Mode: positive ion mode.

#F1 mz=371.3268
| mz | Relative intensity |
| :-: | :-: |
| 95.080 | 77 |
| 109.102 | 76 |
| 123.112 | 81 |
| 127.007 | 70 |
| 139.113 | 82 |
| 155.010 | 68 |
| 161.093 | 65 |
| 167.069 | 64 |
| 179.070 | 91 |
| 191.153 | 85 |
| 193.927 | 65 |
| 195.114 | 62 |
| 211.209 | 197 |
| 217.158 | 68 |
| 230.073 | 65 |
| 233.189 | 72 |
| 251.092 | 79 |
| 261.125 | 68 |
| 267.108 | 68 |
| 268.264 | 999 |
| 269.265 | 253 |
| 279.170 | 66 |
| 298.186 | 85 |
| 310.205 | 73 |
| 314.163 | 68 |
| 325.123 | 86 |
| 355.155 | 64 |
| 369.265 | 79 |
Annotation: The ion is C21H43N2O3+. Estimated probability 0.93. Retention time: 6.1 min.
Peak formulas, by exact mass: 109.102 = C8H13+; 161.093 = C6H13N2O3+; 191.153 = C12H19N2+; 268.264 = C17H34NO+

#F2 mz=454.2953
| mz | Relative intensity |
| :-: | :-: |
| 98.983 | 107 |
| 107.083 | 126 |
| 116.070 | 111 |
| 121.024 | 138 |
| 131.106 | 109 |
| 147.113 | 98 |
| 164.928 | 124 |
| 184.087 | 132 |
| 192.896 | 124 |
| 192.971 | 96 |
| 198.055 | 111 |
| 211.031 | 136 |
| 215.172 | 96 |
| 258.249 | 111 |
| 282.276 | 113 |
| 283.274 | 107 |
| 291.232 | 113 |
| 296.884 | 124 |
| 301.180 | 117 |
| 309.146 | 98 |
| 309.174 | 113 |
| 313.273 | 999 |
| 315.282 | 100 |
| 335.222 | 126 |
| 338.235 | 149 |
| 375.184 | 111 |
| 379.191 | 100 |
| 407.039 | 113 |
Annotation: Level 3: LPE 16:0 | C21H44NO7P | [M+H]+. Retention time: 6.8 min.
Peak formulas, by exact mass: 98.983 = H4O4P+; 116.070 = C5H10NO2+; 131.106 = C7H15O2+; 291.232 = C19H31O2+; 309.146 = C13H26O6P+; 313.273 = C19H37O3+; 335.222 = C20H31O4+

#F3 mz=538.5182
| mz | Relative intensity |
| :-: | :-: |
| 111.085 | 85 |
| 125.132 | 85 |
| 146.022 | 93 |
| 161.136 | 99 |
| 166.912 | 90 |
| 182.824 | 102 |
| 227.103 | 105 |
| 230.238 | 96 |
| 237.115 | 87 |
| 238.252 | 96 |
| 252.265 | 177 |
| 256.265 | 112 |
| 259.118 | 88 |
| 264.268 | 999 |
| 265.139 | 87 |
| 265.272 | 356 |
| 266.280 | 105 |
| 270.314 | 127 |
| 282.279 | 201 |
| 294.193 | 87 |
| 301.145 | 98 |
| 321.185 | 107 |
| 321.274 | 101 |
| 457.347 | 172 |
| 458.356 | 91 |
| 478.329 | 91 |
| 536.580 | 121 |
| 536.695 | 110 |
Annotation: Cer 18:1;O2/16:0, C34H67NO3, [M+H]+; ceramide by its class-specific fragments. Retention time: 8.3 min.
Peak formulas, by exact mass: 125.132 = C9H17+; 238.252 = C16H32N+; 264.268 = C18H34N+; 270.314 = C18H40N+; 282.279 = C18H36NO+

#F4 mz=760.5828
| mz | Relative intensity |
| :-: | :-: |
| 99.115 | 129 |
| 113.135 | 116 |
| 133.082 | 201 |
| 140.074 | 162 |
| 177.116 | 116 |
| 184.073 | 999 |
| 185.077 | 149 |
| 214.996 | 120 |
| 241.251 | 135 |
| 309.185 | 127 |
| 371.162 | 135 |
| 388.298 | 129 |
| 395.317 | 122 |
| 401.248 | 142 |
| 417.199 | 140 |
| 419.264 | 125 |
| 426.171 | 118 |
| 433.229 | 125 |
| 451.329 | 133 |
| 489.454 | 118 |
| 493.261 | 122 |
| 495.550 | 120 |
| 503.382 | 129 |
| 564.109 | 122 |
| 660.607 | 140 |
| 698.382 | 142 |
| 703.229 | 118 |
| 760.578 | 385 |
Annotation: phosphatidylcholine; PC 34:1; C42H82NO8P; [M+H]+. Only the total of carbons and double bonds is known. Retention time: 8.4 min.
Peak formulas, by exact mass: 177.116 = C11H15NO+•; 184.073 = C5H15NO4P+; 241.251 = C16H33O+; 309.185 = C21H25O2+; 395.317 = C24H43O4+; 495.550 = C34H71O+; 760.578 = C42H83NO8P+ precursor

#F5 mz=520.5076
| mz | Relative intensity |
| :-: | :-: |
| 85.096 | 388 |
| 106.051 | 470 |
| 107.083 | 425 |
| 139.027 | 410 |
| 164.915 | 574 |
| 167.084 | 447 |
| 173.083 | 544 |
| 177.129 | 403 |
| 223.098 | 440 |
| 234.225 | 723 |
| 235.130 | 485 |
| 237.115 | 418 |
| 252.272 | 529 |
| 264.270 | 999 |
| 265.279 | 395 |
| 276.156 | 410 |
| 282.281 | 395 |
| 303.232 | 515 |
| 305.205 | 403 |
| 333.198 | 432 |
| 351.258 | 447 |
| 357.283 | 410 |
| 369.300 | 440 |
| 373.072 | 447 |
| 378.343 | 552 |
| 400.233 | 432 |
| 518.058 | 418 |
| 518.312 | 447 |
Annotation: Head-group and chain ions give ceramide: Cer 18:1;O2/16:0, C34H67NO3, [M+H-H2O]+. Retention time: 8.5 min.
Peak formulas, by exact mass: 177.129 = C12H17O+; 264.270 = C18H34N+

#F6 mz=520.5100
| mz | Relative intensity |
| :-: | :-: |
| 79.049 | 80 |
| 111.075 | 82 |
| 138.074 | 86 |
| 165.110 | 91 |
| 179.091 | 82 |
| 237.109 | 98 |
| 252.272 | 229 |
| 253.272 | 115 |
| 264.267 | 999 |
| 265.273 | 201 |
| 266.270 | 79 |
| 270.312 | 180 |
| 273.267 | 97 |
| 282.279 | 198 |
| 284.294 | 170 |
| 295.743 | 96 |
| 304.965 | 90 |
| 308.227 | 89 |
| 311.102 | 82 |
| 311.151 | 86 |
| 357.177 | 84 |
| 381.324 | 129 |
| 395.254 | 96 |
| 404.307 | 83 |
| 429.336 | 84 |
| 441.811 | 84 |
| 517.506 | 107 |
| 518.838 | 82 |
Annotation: Head-group and chain ions give ceramide: Cer 18:1;O2/16:0, C34H67NO3, [M+H-H2O]+. Retention time: 9.2 min.
Peak formulas, by exact mass: 264.267 = C18H34N+; 282.279 = C18H36NO+; 284.294 = C18H38NO+

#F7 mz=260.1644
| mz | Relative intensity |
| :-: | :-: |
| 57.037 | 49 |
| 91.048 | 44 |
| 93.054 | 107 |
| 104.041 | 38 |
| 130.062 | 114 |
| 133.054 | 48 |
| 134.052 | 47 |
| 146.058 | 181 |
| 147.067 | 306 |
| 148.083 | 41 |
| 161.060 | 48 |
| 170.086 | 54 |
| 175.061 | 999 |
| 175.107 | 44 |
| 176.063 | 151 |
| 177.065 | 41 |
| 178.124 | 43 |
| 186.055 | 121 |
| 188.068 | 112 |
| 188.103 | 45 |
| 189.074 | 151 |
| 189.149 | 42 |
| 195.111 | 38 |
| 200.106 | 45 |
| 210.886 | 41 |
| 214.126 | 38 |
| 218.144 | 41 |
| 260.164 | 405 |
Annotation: Likely formula C16H21NO2 ([M+H]+, ion C16H22NO2+). Likely class: Quinolines and derivatives. Estimated probability 0.99. Retention time: 9.3 min.
Peak formulas, by exact mass: 147.067 = C9H9NO+•; 161.060 = C10H9O2+ loss of C6H13N; 175.061 = C10H9NO2+•; 200.106 = C13H14NO+ loss of C3H8O; 260.164 = C16H22NO2+ precursor
Structure candidates for C16H21NO2 [M+H]+, most likely first: 2-heptyl-3-hydroxy-4(1H)-Quinolone, CCCCCCCc1nc2ccccc2c(O)c1O 0.31; other 0.69

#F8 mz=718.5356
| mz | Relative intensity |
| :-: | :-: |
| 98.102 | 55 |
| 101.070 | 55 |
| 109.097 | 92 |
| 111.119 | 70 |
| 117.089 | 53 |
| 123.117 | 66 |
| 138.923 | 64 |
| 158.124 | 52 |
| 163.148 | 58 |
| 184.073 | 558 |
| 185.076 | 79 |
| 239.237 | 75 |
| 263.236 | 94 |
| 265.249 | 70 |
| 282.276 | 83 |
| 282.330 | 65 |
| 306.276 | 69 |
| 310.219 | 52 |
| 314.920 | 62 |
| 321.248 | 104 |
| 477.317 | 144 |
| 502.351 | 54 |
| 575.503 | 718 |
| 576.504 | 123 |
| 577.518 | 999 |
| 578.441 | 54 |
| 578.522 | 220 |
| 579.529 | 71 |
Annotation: The ion is C39H77NO8P+. Likely class: Glycerophospholipids. Estimated probability 0.99. Retention time: 9.9 min.
Peak formulas, by exact mass: 123.117 = C9H15+; 163.148 = C12H19+; 184.073 = C5H15NO4P+; 239.237 = C16H31O+; 263.236 = C18H31O+; 306.276 = C20H36NO+; 502.351 = C23H53NO8P+; 575.503 = C37H67O4+; 577.518 = C37H69O4+

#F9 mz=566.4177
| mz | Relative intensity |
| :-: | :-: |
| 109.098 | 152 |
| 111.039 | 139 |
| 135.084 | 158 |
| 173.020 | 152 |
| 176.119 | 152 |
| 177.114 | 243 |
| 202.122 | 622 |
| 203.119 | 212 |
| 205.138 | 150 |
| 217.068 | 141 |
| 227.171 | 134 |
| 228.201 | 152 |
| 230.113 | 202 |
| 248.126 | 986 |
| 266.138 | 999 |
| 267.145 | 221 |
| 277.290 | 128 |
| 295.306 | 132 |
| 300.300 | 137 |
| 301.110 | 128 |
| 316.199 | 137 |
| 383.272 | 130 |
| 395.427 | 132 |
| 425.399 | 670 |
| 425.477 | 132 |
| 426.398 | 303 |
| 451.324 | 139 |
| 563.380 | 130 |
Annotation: LPE 24:0, C29H60NO7P, [M+H]+; lysophosphatidylethanolamine by its class-specific fragments. Retention time: 10.1 min.
Peak formulas, by exact mass: 173.020 = C3H10O6P+; 202.122 = C13H16NO+; 248.126 = C14H18NO3+; 266.138 = C14H20NO4+; 277.290 = C20H37+; 395.427 = C27H55O+; 425.399 = C27H53O3+

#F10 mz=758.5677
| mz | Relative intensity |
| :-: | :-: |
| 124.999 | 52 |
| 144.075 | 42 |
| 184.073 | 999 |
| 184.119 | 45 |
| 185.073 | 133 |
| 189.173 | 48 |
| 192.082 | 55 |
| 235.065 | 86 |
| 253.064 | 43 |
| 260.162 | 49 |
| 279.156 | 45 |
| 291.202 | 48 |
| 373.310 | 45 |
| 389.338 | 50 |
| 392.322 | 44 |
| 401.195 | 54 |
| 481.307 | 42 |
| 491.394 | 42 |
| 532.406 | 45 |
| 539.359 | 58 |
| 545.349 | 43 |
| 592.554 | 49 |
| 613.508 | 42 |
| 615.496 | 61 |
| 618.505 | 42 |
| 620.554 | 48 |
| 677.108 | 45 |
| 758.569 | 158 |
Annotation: Level 3: PC 34:2 | C42H80NO8P | [M+H]+. Retention time: 10.3 min.
Peak formulas, by exact mass: 124.999 = C2H6O4P+; 184.073 = C5H15NO4P+; 279.156 = C16H23O4+; 373.310 = C25H41O2+; 389.338 = C26H45O2+; 615.496 = C39H67O5+; 758.569 = C42H81NO8P+ precursor

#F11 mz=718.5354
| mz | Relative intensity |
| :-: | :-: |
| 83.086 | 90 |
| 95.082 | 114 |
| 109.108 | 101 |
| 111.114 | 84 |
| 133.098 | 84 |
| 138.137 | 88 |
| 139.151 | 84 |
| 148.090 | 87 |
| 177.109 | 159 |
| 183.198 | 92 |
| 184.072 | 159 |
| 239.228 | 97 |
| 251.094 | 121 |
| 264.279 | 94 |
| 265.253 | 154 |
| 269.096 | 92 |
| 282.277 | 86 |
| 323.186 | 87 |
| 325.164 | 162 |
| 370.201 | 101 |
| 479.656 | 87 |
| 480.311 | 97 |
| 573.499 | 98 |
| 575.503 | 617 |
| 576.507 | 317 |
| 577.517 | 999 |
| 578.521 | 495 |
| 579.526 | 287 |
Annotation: The ion is C39H77NO8P+. Estimated probability 0.94. Retention time: 10.5 min.
Peak formulas, by exact mass: 83.086 = C6H11+; 184.072 = C5H15NO4P+; 265.253 = C18H33O+; 282.277 = C18H36NO+; 323.186 = C18H27O5+; 480.311 = C23H47NO7P+; 573.499 = C34H70O4P+; 575.503 = C37H67O4+; 576.507 = C33H71NO4P+; 577.517 = C37H69O4+

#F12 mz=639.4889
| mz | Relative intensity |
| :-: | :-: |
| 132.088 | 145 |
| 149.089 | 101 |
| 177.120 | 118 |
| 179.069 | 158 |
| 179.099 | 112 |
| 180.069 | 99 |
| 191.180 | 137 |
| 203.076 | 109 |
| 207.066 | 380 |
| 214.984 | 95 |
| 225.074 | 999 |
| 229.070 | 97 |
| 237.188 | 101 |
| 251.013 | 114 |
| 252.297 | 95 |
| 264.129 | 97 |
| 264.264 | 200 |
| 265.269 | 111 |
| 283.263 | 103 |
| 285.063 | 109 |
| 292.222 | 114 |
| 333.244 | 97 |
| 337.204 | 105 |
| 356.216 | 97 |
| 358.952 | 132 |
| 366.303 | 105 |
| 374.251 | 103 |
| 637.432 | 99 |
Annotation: No annotation. Retention time: 12.1 min.

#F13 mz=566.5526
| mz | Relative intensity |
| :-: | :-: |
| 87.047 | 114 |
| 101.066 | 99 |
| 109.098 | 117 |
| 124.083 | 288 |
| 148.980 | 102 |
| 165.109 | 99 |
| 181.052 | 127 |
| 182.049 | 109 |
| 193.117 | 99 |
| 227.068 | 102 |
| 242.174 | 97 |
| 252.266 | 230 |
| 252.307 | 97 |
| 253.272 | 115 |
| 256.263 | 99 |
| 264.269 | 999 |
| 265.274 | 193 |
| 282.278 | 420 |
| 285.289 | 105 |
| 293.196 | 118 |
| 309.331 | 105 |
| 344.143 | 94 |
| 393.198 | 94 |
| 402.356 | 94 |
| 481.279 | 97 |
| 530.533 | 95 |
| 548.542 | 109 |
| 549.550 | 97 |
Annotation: Cer 18:1;O2/18:0, C36H71NO3, [M+H]+; ceramide by its class-specific fragments. Double-bond positions are not determined. Retention time: 12.5 min.
Peak formulas, by exact mass: 242.174 = C13H24NO3+; 256.263 = C16H34NO+; 264.269 = C18H34N+; 282.278 = C18H36NO+; 548.542 = C36H70NO2+ loss of H2O

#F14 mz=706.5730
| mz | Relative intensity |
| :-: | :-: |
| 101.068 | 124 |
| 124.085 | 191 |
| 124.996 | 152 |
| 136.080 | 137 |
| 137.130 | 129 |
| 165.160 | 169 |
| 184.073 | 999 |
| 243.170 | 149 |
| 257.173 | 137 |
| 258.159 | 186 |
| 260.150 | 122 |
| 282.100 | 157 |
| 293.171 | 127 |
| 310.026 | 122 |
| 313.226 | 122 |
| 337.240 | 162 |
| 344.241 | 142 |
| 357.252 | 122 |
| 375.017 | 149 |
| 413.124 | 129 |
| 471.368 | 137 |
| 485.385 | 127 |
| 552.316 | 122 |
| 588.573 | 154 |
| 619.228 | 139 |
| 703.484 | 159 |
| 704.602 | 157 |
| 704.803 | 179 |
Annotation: [M+H]+ of PC O-31:0, C39H80NO7P (rule-based lipid annotation). Sum composition; the individual chains are not resolved. Retention time: 12.6 min.
Peak formulas, by exact mass: 184.073 = C5H15NO4P+; 257.173 = C14H25O4+

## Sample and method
Species: Pseudomonas aeruginosa
Mass spectrometer: maXis
Sample: treatment: bicarbonate; strain: PA14
Dataset: Bicarbonate and Pseudomonas 3D
